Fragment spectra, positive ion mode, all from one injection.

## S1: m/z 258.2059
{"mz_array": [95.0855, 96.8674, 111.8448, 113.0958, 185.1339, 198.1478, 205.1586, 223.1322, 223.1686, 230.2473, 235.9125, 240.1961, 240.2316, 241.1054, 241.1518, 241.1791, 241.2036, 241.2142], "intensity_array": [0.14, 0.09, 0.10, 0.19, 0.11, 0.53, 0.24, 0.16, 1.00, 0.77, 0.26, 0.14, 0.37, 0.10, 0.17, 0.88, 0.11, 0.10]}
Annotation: Composition C14H28NO3+; not identified further. (p = 0.91). Elutes at 0.7 min. Energy setting: 25.
Peaks:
  95.0855 C7H11+
  113.0958 C7H13O+
  205.1586 C14H21O+
  223.1686 C14H23O2+
  240.1961 C14H26NO2+
  241.1791 C14H25O3+

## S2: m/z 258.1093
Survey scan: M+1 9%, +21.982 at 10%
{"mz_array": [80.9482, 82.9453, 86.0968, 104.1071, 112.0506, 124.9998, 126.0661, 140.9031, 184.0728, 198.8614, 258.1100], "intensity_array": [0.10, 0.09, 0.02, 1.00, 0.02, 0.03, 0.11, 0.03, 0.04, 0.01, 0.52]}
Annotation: Composition C8H21NO6P+; not identified further. Class: Glycerophospholipids. (p = 1.00). Elutes at 0.8 min. Energy setting: 25.
Peaks:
  104.1071 C5H14NO+
  258.1100 precursor

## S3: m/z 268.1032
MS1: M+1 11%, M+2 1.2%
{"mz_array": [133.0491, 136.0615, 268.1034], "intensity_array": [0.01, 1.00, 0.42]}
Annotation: Adenosine, Nc1ncnc2c1ncn2C1OC(CO)C(O)C1O; C10H13N5O4, [M+H]+. No standard was run. Class: Purine nucleosides. (p = 0.90). Elutes at 0.8 min. Energy setting: 25.
Peaks:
  136.0615 C5H6N5+ protonated adenine
  268.1034 precursor
Possible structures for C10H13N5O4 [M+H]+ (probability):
  Adenosine, Nc1ncnc2c1ncn2C1OC(CO)C(O)C1O, p=90%
  none of these, p=10%

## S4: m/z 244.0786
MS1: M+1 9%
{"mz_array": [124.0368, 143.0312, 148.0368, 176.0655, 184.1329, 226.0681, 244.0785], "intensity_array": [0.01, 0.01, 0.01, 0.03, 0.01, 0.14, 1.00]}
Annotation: C8H15NNaO6+; most likely C8H15NO6 as [M+Na]+. No structure assigned. Class: Organooxygen compounds. (p = 0.99). Elutes at 0.8 min. Energy setting: 25.
Peaks:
  124.0368 C4H7NNaO2+
  143.0312 C4H8NaO4+
  226.0681 C8H13NNaO5+
  244.0785 precursor
Possible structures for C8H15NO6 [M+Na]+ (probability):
  N-Acetyl-D-Mannosamine, CC(=O)NC(C=O)C(O)C(O)C(O)CO, p=30%
  N-acetylglucosamine, CC(=O)NC1C(O)OC(CO)C(O)C1O, p=7%
  none of these, p=63%

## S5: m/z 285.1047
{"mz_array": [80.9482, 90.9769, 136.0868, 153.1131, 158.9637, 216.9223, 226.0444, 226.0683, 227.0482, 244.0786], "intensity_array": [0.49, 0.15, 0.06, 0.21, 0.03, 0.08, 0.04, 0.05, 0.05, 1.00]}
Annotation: Composition C10H18N2NaO6+; not identified further. Another ion of the same compound would help confirm this. (p = 0.92). Elutes at 0.8 min. Energy setting: 25.
Peaks:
  226.0683 C8H13NNaO5+
  244.0786 C8H15NNaO6+

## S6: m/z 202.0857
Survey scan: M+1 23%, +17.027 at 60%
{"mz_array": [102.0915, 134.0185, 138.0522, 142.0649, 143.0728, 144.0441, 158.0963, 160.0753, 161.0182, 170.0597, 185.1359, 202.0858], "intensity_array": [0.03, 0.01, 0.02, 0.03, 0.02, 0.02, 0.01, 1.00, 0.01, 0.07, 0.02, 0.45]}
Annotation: Composition C12H12NO2+; not identified further. Class: Indoles and derivatives. May be an in-source fragment. (p = 1.00). Elutes at 0.8 min. Energy setting: 25.
Peaks:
  160.0753 C10H10NO+
  170.0597 C11H8NO+
  202.0858 precursor

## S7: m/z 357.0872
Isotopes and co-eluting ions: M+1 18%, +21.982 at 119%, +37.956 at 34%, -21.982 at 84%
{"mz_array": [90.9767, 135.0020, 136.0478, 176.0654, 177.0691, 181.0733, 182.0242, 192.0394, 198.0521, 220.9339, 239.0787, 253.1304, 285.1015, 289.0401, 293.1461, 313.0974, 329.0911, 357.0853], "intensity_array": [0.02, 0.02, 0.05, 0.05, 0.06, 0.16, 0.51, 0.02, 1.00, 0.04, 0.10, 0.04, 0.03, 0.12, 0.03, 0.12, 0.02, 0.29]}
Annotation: [M+Na]+ of C16H18N2O4S: Penicillin G, CC1(C)SC2C(NC(=O)Cc3ccccc3)C(=O)N2C1C(=O)O, or an isomer much like it. (p = 0.92). Elutes at 0.9 min. Energy setting: 25.
Peaks:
  181.0733 C10H10N2Na+
  198.0521 C10H9NNaO2+
  239.0787 C12H12N2NaO2+
  253.1304 C14H18N2NaO+
  313.0974 C15H18N2NaO2S+
  357.0853 precursor
Possible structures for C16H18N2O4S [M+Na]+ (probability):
  Penicillin G, CC1(C)SC2C(NC(=O)Cc3ccccc3)C(=O)N2C1C(=O)O, p=45%
  benzylpenillic acid, CC1(C)SC2C(C(=O)O)N=C(Cc3ccccc3)N2C1C(=O)O, p=4%
  COC1(N=Cc2ccccc2)C(=O)N2C(C(=O)O)C(C)(C)SC21, p=3%
  none of these, p=48%

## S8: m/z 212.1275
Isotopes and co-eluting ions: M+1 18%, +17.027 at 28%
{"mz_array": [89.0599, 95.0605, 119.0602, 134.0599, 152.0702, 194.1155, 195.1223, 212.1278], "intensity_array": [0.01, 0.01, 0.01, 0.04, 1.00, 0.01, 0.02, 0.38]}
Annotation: Composition C11H18NO3+; not identified further. (p = 1.00). Elutes at 0.9 min. Energy setting: 25.
Peaks:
  152.0702 C8H10NO2+
  212.1278 precursor

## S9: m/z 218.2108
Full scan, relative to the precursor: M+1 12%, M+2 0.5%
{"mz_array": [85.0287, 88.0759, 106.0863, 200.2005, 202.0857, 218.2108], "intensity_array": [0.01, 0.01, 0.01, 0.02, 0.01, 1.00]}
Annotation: Composition C12H28NO2+; not identified further. (p = 0.99). Elutes at 0.9 min. Energy setting: 25.
Peaks:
  88.0759 C4H10NO+
  106.0863 C4H12NO2+
  200.2005 C12H26NO+
  218.2108 precursor
Possible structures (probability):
  Dodecanoic acid, CCCCCCCCCCCC(=O)O as [M+NH4]+, p=30%
  2-[2-hydroxyethyl(octyl)amino]ethanol, CCCCCCCCN(CCO)CCO as [M+H]+, p=5%
  none of these, p=65%

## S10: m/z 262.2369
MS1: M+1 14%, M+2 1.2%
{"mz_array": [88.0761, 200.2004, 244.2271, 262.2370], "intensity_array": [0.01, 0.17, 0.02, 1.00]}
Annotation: C14H32NO3+; most likely C14H31NO3 as [M+H]+. No structure assigned. Class: Organonitrogen compounds. (p = 0.99). Elutes at 0.9 min. Energy setting: 25.
Peaks:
  88.0761 C4H10NO+
  200.2004 C12H26NO+
  244.2271 C14H30NO2+
  262.2370 precursor
Possible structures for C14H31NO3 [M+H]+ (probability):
  2-[2-(2-hydroxyethoxy)ethyl-octylamino]ethanol, CCCCCCCCN(CCO)CCOCCO, p=49%
  none of these, p=51%

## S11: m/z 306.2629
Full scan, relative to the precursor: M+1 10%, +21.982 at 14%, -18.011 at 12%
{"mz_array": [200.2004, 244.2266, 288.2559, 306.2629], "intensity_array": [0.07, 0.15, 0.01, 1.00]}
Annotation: C16H36NO4+; most likely C16H35NO4 as [M+H]+. No structure assigned. (p = 0.97). Elutes at 0.9 min. Energy setting: 25.
Peaks:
  200.2004 C12H26NO+
  244.2266 C14H30NO2+
  306.2629 precursor
Possible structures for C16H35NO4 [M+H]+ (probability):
  2-[2-[2-(2-hydroxyethoxy)ethyl-octylamino]ethoxy]ethanol, CCCCCCCCN(CCOCCO)CCOCCO, p=26%
  OCCCCCCCCCCN(CCO)CCOCCO (in silico), p=10%
  none of these, p=64%

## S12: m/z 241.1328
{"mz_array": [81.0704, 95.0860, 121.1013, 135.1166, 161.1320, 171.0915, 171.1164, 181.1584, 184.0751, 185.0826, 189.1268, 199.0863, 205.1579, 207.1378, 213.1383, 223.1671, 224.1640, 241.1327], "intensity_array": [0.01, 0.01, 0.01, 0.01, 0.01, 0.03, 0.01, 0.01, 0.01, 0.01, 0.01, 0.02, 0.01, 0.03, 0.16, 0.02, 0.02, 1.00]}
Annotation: Composition C15H17N2O+; not identified further. (p = 0.91). Elutes at 0.9 min. Energy setting: 25.
Peaks:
  81.0704 C6H9+
  95.0860 C7H11+
  121.1013 C9H13+
  171.0915 C11H11N2+
  199.0863 C12H11N2O+
  213.1383 C14H17N2+
  241.1327 precursor

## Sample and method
Sample origin: Homo sapiens
Mass spectrometer: ABI Sciex 6600 TripleTOF
Strain: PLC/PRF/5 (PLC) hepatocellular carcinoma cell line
Material: Cultured cells
Genotype: wild type
Sample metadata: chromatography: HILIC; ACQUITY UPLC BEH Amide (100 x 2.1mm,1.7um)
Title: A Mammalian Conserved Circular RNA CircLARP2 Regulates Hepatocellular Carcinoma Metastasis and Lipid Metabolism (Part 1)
